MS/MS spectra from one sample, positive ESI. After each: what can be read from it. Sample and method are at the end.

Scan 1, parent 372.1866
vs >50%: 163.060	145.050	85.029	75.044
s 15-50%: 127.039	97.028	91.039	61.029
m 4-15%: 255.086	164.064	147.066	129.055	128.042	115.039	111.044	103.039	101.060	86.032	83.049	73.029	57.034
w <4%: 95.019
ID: C14H30NO10+; most likely C14H26O10 as [M+NH4]+. No structure assigned. Confidence 0.99. RT 29 s.
Assigned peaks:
m/z 255.086 C12H15O6+ (loss of C2H15NO4)
m/z 163.060 C6H11O5+
m/z 147.066 C6H11O4+
m/z 145.050 C6H9O4+
m/z 129.055 C6H9O3+
m/z 127.039 C6H7O3+
m/z 115.039 C5H7O3+
m/z 111.044 C6H7O2+
m/z 103.039 C4H7O3+
m/z 101.060 C5H9O2+
m/z 97.028 C5H5O2+
m/z 91.039 C3H7O3+
m/z 85.029 C4H5O2+
m/z 83.049 C5H7O+
m/z 75.044 C3H7O2+
m/z 73.029 C3H5O2+
m/z 61.029 C2H5O2+
m/z 57.034 C3H5O+

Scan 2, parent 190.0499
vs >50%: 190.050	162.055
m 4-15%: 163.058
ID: C10H8NO3+; most likely C10H7NO3 as [M+H]+. No structure assigned. Confidence 0.92. RT 67 s.
Assigned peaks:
m/z 190.050 C10H8NO3+ (precursor)
m/z 162.055 C9H8NO2+ (loss of CO)
Ranked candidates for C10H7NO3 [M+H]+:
Kynurenic acid, O=C(O)c1cc(=O)c2ccccc2[nH]1: 41%
(8-hydroxyquinolin-2-yl) formate, O=COc1ccc2cccc(O)c2n1: 7%
something else: 52%

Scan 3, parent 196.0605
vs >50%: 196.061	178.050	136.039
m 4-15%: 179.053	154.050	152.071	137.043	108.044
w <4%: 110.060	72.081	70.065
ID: C9H10NO4+; most likely C9H9NO4 as [M+H]+. No structure assigned. Confidence 0.96. RT 69 s.
Assigned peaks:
m/z 196.061 C9H10NO4+ (precursor)
m/z 178.050 C9H8NO3+ (loss of H2O)
m/z 154.050 C7H8NO3+ (loss of C2H2O)
m/z 152.071 C8H10NO2+ (loss of CO2)
m/z 136.039 C7H6NO2+ (loss of C2H4O2)
m/z 108.044 C6H6NO+ (loss of C3H4O3)

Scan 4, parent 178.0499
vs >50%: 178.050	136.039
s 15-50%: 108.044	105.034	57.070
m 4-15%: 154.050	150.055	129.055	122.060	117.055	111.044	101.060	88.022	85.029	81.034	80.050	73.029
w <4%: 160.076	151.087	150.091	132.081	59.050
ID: Composition C9H8NO3+; not identified further. Confidence 0.99. RT 74 s.
Assigned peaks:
m/z 178.050 C9H8NO3+ (precursor)
m/z 150.055 C8H8NO2+ (loss of CO)
m/z 136.039 C7H6NO2+ (loss of C2H2O)
m/z 122.060 C7H8NO+ (loss of C2O2)
m/z 111.044 C6H7O2+ (loss of C3HNO)
m/z 108.044 C6H6NO+ (loss of C3H2O2)
m/z 105.034 C7H5O+ (loss of C2H3NO2)
m/z 85.029 C4H5O2+ (loss of C5H3NO)
m/z 81.034 C5H5O+ (loss of C4H3NO2)
m/z 80.050 C5H6N+ (loss of C4H2O3)
m/z 73.029 C3H5O2+ (loss of C6H3NO)
Ranked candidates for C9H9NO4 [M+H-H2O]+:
N-Acetyl Mesalazine, CC(=O)Nc1ccc(O)c(C(=O)O)c1: 30%
something else: 70%

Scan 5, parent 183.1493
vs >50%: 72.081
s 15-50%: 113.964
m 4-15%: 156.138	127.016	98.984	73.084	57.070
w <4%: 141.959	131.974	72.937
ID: C10H19N2O+; most likely C10H18N2O as [M+H]+. No structure assigned. Confidence 0.96. RT 172 s.
Assigned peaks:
m/z 156.138 C9H18NO+ (loss of HCN)
m/z 72.081 C4H10N+ (loss of C6H9NO)
m/z 57.070 C4H9+ (loss of C6H10N2O)

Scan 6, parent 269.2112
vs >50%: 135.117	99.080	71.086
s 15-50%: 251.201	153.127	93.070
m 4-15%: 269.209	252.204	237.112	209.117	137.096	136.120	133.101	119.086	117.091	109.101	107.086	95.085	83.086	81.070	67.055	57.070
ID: Composition C16H29O3+; not identified further. Confidence 0.97. RT 303 s.
Assigned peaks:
m/z 269.209 C16H29O3+ (precursor)
m/z 251.201 C16H27O2+ (loss of H2O)
m/z 153.127 C10H17O+ (loss of C6H12O2)
m/z 137.096 C9H13O+ (loss of C7H16O2)
m/z 135.117 C10H15+ (loss of C6H14O3)
m/z 133.101 C10H13+ (loss of C6H16O3)
m/z 119.086 C9H11+ (loss of C7H18O3)
m/z 117.091 C6H13O2+ (loss of C10H16O)
m/z 109.101 C8H13+ (loss of C8H16O3)
m/z 107.086 C8H11+ (loss of C8H18O3)
m/z 99.080 C6H11O+ (loss of C10H18O2)
m/z 95.085 C7H11+ (loss of C9H18O3)
m/z 93.070 C7H9+ (loss of C9H20O3)
m/z 83.086 C6H11+ (loss of C10H18O3)
m/z 81.070 C6H9+ (loss of C10H20O3)
m/z 71.086 C5H11+ (loss of C11H18O3)
m/z 67.055 C5H7+
m/z 57.070 C4H9+

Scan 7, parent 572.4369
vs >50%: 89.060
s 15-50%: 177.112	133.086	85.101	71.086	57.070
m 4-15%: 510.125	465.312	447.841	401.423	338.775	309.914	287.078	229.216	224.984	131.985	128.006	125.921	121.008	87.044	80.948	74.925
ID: C28H62NO10+; most likely C28H58O10 as [M+NH4]+. No structure assigned. Likely class: Organooxygen compounds. Confidence 0.94. RT 309 s.
Assigned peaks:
m/z 229.216 C14H29O2+
m/z 177.112 C8H17O4+
m/z 133.086 C6H13O3+
m/z 89.060 C4H9O2+
m/z 87.044 C4H7O2+
m/z 85.101 C6H13+
m/z 71.086 C5H11+
m/z 57.070 C4H9+
Ranked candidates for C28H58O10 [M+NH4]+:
CCCCCCCCCCOCCOCCOCCOCCOCCOCCOCCOCCOCCO: 53%
CC(C)CCCCCCCOCCOCCOCCOCCOCCOCCOCCOCCOCCO: 4%
something else: 43%

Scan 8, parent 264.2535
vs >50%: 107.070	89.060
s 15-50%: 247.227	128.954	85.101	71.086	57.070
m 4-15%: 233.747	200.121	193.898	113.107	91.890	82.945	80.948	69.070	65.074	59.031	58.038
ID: C14H34NO3+; most likely C14H30O3 as [M+NH4]+. No structure assigned. Confidence 0.96. RT 313 s.
Assigned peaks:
m/z 247.227 C14H31O3+ (loss of NH3)
m/z 107.070 C4H11O3+ (loss of C10H23N)
m/z 85.101 C6H13+ (loss of C8H21NO3)
m/z 71.086 C5H11+ (loss of C9H23NO3)
m/z 69.070 C5H9+ (loss of C9H25NO3)
m/z 57.070 C4H9+
Ranked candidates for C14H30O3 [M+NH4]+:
2-(2-decoxyethoxy)ethanol, CCCCCCCCCCOCCOCCO: 40%
2-[2-(8-methylnonoxy)ethoxy]ethanol, CC(C)CCCCCCCOCCOCCO: 9%
2-[2-(7-methylnonoxy)ethoxy]ethanol, CCC(C)CCCCCCOCCOCCO: 4%
2-[2-(3-methylnonoxy)ethoxy]ethanol, CCCCCCC(C)CCOCCOCCO: 3%
something else: 44%

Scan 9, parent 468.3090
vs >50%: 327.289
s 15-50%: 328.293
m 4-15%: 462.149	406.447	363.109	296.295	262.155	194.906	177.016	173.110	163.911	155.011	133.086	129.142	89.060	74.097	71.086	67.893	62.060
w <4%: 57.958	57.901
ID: LPE 17:0, C22H46NO7P, [M+H]+; lysophosphatidylethanolamine by its class-specific fragments. The spectrum gives chain length, not branching or attachment site. RT 317 s.
Assigned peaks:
m/z 327.289 C20H39O3+ (loss of C2H8NO4P)
m/z 296.295 C19H38NO+ (loss of C3H9O6P)
m/z 177.016 C2H10O7P+
m/z 155.011 C3H8O5P+
m/z 133.086 C6H13O3+
m/z 89.060 C4H9O2+
m/z 74.097 C4H12N+
m/z 71.086 C5H11+
m/z 62.060 C2H8NO+

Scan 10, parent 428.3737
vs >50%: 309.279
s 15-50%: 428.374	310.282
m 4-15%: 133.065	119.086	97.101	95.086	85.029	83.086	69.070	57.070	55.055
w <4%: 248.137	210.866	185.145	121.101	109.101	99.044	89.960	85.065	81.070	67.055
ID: Composition C25H50NO4+; not identified further. Confidence 0.99. RT 323 s.
Assigned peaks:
m/z 428.374 C25H50NO4+ (precursor)
m/z 309.279 C20H37O2+ (loss of C5H13NO2)
m/z 133.065 C9H9O+
m/z 119.086 C9H11+
m/z 97.101 C7H13+
m/z 95.086 C7H11+
m/z 85.029 C4H5O2+
m/z 83.086 C6H11+
m/z 69.070 C5H9+
m/z 57.070 C4H9+
m/z 55.055 C4H7+
Ranked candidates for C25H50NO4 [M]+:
CCCCCCCCC=CCCCCCCCC(=O)OCC[N+](C)(CCO)CCO: 21%
CCCCCCCCC=CCCCCCCCC(=O)OCC[N+](C)(C)CC(O)CO: 4%
something else: 75%

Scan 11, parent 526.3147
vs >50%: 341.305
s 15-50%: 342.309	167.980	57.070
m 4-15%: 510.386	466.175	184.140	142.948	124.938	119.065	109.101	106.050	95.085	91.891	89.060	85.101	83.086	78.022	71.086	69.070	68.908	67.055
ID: Composition C24H49NO9P+; not identified further. Confidence 0.95. RT 325 s.
Assigned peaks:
m/z 341.305 C21H41O3+ (loss of C3H8NO6P)
m/z 109.101 C8H13+
m/z 106.050 C3H8NO3+
m/z 95.085 C7H11+
m/z 89.060 C4H9O2+
m/z 85.101 C6H13+
m/z 83.086 C6H11+
m/z 71.086 C5H11+
m/z 69.070 C5H9+
m/z 67.055 C5H7+
m/z 57.070 C4H9+

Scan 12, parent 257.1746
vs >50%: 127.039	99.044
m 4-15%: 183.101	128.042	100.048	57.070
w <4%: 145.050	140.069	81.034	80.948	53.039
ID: C14H25O4+; most likely C14H24O4 as [M+H]+. No structure assigned. Confidence 0.98. RT 334 s.
Assigned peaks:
m/z 183.101 C10H15O3+ (loss of C4H10O)
m/z 127.039 C6H7O3+ (loss of C8H18O)
m/z 99.044 C5H7O2+ (loss of C9H18O2)
m/z 57.070 C4H9+

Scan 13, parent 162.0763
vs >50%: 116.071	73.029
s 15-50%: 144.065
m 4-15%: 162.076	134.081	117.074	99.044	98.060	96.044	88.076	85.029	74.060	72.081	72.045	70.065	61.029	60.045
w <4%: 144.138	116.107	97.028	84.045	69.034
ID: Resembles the [M+H]+ spectrum of 5-aminolevulinic acid (NCC(=O)CCC(=O)O, m/z 132.0655); the precursor differs by +CH2O. Ion C6H12NO4+, neutral C6H11NO4. Treat the relationship as a lead only. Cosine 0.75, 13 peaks. RT 342 s.
Assigned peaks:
m/z 162.076 C6H12NO4+ (precursor)
m/z 144.065 C6H10NO3+ (loss of H2O)
m/z 116.071 C5H10NO2+ (loss of CH2O2)
m/z 99.044 C5H7O2+ (loss of CH5NO2)
m/z 98.060 C5H8NO+ (loss of CH2O2 + H2O)
m/z 97.028 C5H5O2+ (loss of CH7NO2)
m/z 96.044 C5H6NO+ (loss of CH6O3)
m/z 88.076 C4H10NO+ (loss of C2H2O3)
m/z 85.029 C4H5O2+ (loss of C2H7NO2)
m/z 84.045 C4H6NO+ (loss of C2H6O3)
m/z 73.029 C3H5O2+ (loss of C3H7NO2)
m/z 72.045 C3H6NO+ (loss of C3H6O3)
m/z 70.065 C4H8N+ (loss of C2H4O4)
m/z 69.034 C4H5O+ (loss of C2H7NO3)
m/z 60.045 C2H6NO+ (loss of C4H6O3)

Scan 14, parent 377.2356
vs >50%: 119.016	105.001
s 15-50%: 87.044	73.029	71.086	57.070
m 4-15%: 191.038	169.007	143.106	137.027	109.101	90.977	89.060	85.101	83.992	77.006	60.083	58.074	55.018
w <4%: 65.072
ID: C19H37O5S+; most likely C19H36O5S as [M+H]+. No structure assigned. Confidence 0.88. RT 351 s.
Assigned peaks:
m/z 191.038 C7H11O4S+ (loss of C12H26O)
m/z 143.106 C8H15O2+
m/z 137.027 C4H9O3S+
m/z 119.016 C4H7O2S+
m/z 109.101 C8H13+
m/z 105.001 C3H5O2S+
m/z 87.044 C4H7O2+
m/z 85.101 C6H13+
m/z 77.006 C2H5OS+
m/z 73.029 C3H5O2+
m/z 71.086 C5H11+
m/z 57.070 C4H9+
m/z 55.018 C3H3O+

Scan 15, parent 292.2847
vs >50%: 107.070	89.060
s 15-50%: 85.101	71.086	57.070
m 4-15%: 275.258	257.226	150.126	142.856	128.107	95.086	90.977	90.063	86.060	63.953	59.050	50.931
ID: Composition C16H38NO3+; not identified further. Confidence 0.98. RT 353 s.
Assigned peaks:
m/z 275.258 C16H35O3+ (loss of NH3)
m/z 107.070 C4H11O3+ (loss of C12H27N)
m/z 95.086 C7H11+ (loss of C9H27NO3)
m/z 85.101 C6H13+
m/z 71.086 C5H11+
m/z 59.050 C3H7O+
m/z 57.070 C4H9+

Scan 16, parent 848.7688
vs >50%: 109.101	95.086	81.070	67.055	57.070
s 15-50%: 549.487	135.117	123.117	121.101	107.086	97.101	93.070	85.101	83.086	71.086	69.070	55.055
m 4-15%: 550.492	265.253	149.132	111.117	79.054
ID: Composition C53H102NO6+; not identified further. Likely class: Glycerolipids. Confidence 0.91. RT 426 s.
Assigned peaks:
m/z 549.487 C35H65O4+
m/z 265.253 C18H33O+
m/z 149.132 C11H17+
m/z 135.117 C10H15+
m/z 123.117 C9H15+
m/z 121.101 C9H13+
m/z 111.117 C8H15+
m/z 109.101 C8H13+
m/z 107.086 C8H11+
m/z 97.101 C7H13+
m/z 95.086 C7H11+
m/z 93.070 C7H9+
m/z 85.101 C6H13+
m/z 83.086 C6H11+
m/z 81.070 C6H9+
m/z 79.054 C6H7+
m/z 71.086 C5H11+
m/z 69.070 C5H9+
m/z 67.055 C5H7+
m/z 57.070 C4H9+
m/z 55.055 C4H7+

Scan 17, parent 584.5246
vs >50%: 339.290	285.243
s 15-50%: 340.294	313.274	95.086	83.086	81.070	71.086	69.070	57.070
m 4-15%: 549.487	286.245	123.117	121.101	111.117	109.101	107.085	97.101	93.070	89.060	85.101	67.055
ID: Fragments are those of a diacylglycerol. Mass fits DG 14:0_18:1, C35H66O5, as [M+NH4]+. RT 455 s.
Assigned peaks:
m/z 549.487 C35H65O4+ (loss of H2O + NH3)
m/z 339.290 C21H39O3+
m/z 313.274 C19H37O3+
m/z 285.243 C17H33O3+
m/z 123.117 C9H15+
m/z 121.101 C9H13+
m/z 111.117 C8H15+
m/z 109.101 C8H13+
m/z 107.085 C8H11+
m/z 97.101 C7H13+
m/z 95.086 C7H11+
m/z 93.070 C7H9+
m/z 85.101 C6H13+
m/z 83.086 C6H11+
m/z 81.070 C6H9+
m/z 71.086 C5H11+
m/z 69.070 C5H9+
m/z 67.055 C5H7+
m/z 57.070 C4H9+

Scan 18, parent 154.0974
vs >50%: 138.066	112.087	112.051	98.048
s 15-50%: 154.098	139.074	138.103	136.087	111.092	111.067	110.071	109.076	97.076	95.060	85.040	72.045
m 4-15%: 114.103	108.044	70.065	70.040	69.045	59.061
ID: Composition C7H12N3O+; not identified further. Confidence 1.00. RT 456 s.
Assigned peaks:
m/z 154.098 C7H12N3O+ (precursor)
m/z 139.074 C6H9N3O+•
m/z 138.066 C6H8N3O+ (loss of CH4)
m/z 136.087 C7H10N3+ (loss of H2O)
m/z 112.087 C5H10N3+ (loss of C2H2O)
m/z 112.051 C4H6N3O+ (loss of C3H6)
m/z 111.092 C6H11N2+ (loss of HNCO)
m/z 110.071 C5H8N3+ (loss of C2H4O)
m/z 109.076 C6H9N2+ (loss of CH3NO)
m/z 108.044 C6H6NO+ (loss of CH6N2)
m/z 97.076 C5H9N2+ (loss of C2H3NO)
m/z 95.060 C5H7N2+ (loss of C2H5NO)
m/z 85.040 C3H5N2O+ (loss of C4H7N)
m/z 72.045 C3H6NO+ (loss of C4H6N2)
m/z 70.065 C4H8N+ (loss of C3H4N2O)
m/z 69.045 C3H5N2+ (loss of C4H7NO)
m/z 59.061 C2H7N2+ (loss of C5H5NO)

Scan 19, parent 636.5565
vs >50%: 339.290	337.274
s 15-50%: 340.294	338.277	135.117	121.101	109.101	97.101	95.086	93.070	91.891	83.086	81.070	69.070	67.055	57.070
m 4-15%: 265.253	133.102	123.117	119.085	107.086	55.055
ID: C39H74NO5+; most likely C39H70O5 as [M+NH4]+. No structure assigned. Likely class: Glycerolipids. Confidence 0.96. RT 462 s.
Assigned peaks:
m/z 339.290 C21H39O3+
m/z 337.274 C21H37O3+
m/z 265.253 C18H33O+
m/z 135.117 C10H15+
m/z 133.102 C10H13+
m/z 123.117 C9H15+
m/z 121.101 C9H13+
m/z 119.085 C9H11+
m/z 109.101 C8H13+
m/z 107.086 C8H11+
m/z 97.101 C7H13+
m/z 95.086 C7H11+
m/z 93.070 C7H9+
m/z 83.086 C6H11+
m/z 81.070 C6H9+
m/z 69.070 C5H9+
m/z 67.055 C5H7+
m/z 57.070 C4H9+
m/z 55.055 C4H7+

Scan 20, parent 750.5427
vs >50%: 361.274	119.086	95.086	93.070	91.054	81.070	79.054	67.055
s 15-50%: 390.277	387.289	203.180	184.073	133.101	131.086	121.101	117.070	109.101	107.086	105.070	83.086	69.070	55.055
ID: Composition C43H77NO7P+; not identified further. Confidence 0.96. RT 489 s.
Assigned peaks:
m/z 390.277 C20H41NO4P+
m/z 387.289 C25H39O3+
m/z 361.274 C23H37O3+
m/z 203.180 C15H23+
m/z 184.073 C5H15NO4P+
m/z 133.101 C10H13+
m/z 131.086 C10H11+
m/z 121.101 C9H13+
m/z 119.086 C9H11+
m/z 117.070 C9H9+
m/z 109.101 C8H13+
m/z 107.086 C8H11+
m/z 105.070 C8H9+
m/z 95.086 C7H11+
m/z 93.070 C7H9+
m/z 91.054 C7H7+
m/z 83.086 C6H11+
m/z 81.070 C6H9+
m/z 79.054 C6H7+
m/z 69.070 C5H9+
m/z 67.055 C5H7+
m/z 55.055 C4H7+

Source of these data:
Species: Homo sapiens
Acquired on: Q Exactive
Sample metadata: material: human milk
Tags: Human milk, Breastmilk
